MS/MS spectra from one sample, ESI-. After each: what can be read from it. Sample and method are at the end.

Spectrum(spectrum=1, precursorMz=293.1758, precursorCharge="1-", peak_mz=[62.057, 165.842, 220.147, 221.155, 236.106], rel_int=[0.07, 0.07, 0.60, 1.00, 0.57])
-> The ion is best explained as C17H25O4-. Observed at 6.6 min. CE 77.
Peak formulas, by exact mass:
220.147: C14H20O2-•
221.155: C14H21O2- loss of C3H4O2
236.106: C13H16O4-•

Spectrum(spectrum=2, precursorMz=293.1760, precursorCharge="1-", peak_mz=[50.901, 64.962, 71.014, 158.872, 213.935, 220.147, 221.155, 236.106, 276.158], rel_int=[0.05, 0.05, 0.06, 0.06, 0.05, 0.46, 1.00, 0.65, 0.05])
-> The ion is C17H25O4-. Estimated probability 1.00. Observed at 6.7 min. CE 77.
Peak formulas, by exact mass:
71.014: C3H3O2-
220.147: C14H20O2-•
221.155: C14H21O2- loss of C3H4O2
236.106: C13H16O4-•

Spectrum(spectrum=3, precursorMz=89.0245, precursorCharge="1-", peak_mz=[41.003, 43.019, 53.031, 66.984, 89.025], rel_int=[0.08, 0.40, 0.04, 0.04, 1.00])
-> The ion is C3H5O3-. Estimated probability 1.00. Observed at 6.8 min. CE 77.
Peak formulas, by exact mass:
41.003: C2HO- loss of CH4O2
43.019: C2H3O- loss of CH2O2
89.025: C3H5O3- (precursor)

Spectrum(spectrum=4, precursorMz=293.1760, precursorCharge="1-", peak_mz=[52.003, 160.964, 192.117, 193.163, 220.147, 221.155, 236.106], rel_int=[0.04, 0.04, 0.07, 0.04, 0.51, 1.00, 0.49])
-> Precursor ion composition C17H25O4-; no structure assigned. Observed at 6.8 min. CE 77.
Peak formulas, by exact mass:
220.147: C14H20O2-•
221.155: C14H21O2- loss of C3H4O2
236.106: C13H16O4-•

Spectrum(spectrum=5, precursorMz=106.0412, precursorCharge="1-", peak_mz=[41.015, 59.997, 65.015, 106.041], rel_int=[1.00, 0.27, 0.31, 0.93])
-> Likely formula C5H5N3 ([M-H]-, ion C5H4N3-). Estimated probability 0.94. Observed at 6.9 min. CE 77.
Peak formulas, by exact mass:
65.015: C3HN2- loss of C2H3N
106.041: C5H4N3- (precursor)

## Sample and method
Instrument: Thermo Orbitrap Exploris 240
Run type: pooled QC
Sample: material: Bacterial cells
Study: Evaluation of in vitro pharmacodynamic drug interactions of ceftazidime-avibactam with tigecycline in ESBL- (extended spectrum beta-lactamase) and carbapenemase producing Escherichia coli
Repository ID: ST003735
